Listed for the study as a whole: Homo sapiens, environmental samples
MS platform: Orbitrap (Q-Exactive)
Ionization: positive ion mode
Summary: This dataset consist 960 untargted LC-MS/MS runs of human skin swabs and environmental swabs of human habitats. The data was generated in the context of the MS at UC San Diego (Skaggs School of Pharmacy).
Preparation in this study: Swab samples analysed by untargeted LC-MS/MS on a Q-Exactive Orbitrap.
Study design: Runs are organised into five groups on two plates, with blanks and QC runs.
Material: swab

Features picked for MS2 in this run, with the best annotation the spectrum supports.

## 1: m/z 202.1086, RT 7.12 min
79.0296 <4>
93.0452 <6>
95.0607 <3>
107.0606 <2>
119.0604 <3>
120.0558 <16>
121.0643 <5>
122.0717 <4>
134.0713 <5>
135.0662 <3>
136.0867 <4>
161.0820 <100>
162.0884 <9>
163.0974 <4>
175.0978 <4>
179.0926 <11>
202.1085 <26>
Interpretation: Composition C10H12N5+; not identified further. Estimated probability 0.99.
Fragment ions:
- 79.0296: C4H3N2+
- 93.0452: C5H5N2+
- 120.0558: C6H6N3+
- 122.0717: C6H8N3+
- 134.0713: C7H8N3+
- 161.0820: C8H9N4+
- 202.1085: C10H12N5+ (precursor)

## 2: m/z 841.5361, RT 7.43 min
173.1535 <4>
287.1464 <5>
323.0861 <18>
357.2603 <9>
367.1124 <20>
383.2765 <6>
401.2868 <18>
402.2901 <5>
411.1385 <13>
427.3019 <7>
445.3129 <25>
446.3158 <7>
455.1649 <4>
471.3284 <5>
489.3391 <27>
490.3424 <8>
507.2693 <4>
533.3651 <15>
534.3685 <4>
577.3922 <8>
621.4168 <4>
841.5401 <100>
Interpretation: Unknown.

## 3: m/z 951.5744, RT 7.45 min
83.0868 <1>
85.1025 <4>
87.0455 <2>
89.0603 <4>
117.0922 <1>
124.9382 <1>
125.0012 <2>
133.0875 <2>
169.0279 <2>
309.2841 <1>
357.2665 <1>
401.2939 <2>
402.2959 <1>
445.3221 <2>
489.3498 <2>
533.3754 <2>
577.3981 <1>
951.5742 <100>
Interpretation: No annotation.

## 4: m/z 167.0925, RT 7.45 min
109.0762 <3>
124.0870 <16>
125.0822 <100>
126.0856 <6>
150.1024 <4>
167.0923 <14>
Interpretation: Composition C7H11N4O+; not identified further. Likely class: Organonitrogen compounds. Estimated probability 0.98.
Fragment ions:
- 124.0870: C6H10N3+
- 125.0822: C5H9N4+
- 167.0923: C7H11N4O+ (precursor)

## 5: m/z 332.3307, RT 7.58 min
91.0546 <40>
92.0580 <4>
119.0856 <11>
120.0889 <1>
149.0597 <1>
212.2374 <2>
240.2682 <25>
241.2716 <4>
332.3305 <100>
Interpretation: Composition C23H42N+; not identified further. Likely class: Benzene and substituted derivatives. Estimated probability 1.00.
Fragment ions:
- 91.0546: C7H7+
- 119.0856: C9H11+
- 212.2374: C14H30N+
- 240.2682: C16H34N+
- 332.3305: C23H42N+ (precursor)

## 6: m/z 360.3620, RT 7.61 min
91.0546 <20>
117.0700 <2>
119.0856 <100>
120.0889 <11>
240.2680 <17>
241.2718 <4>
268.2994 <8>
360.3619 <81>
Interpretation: Composition C25H46N+; not identified further. Likely class: Benzene and substituted derivatives. Estimated probability 0.99.
Fragment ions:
- 91.0546: C7H7+
- 119.0856: C9H11+
- 240.2680: C16H34N+
- 268.2994: C18H38N+
- 360.3619: C25H46N+ (precursor)

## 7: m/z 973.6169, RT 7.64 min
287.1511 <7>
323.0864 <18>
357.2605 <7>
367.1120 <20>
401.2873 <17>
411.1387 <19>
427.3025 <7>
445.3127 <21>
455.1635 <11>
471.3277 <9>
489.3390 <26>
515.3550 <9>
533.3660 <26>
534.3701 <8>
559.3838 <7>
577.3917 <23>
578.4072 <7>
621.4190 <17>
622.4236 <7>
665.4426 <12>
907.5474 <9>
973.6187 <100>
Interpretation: No annotation.

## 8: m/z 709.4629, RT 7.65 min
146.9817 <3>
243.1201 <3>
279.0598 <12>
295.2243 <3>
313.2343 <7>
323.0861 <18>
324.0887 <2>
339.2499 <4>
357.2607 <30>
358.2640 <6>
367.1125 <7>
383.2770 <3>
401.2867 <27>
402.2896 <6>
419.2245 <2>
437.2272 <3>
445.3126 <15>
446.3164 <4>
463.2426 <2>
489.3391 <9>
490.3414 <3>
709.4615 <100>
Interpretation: No annotation.

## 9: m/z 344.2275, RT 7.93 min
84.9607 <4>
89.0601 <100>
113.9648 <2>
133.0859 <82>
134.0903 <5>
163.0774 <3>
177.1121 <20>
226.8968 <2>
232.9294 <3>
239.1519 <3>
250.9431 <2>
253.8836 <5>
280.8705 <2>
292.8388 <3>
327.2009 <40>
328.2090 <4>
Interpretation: Best structure, with high confidence: heptaethylene glycol, OCCOCCOCCOCCOCCOCCOCCO (C14H30O8, [M+NH4]+). Likely class: Organooxygen compounds. Estimated probability 0.95.
Fragment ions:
- 89.0601: C4H9O2+ from *CCOCCO
- 327.2009: C14H31O8+
Ranked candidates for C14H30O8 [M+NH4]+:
- heptaethylene glycol, OCCOCCOCCOCCOCCOCCOCCO 0.95
- something else 0.05

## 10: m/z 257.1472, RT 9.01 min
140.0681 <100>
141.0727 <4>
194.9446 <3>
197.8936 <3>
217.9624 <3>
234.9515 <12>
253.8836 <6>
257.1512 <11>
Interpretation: Composition C10H22N2NaO4+; not identified further. Likely class: Carboxylic acids and derivatives. Estimated probability 0.96.
Fragment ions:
- 140.0681: C5H11NNaO2+
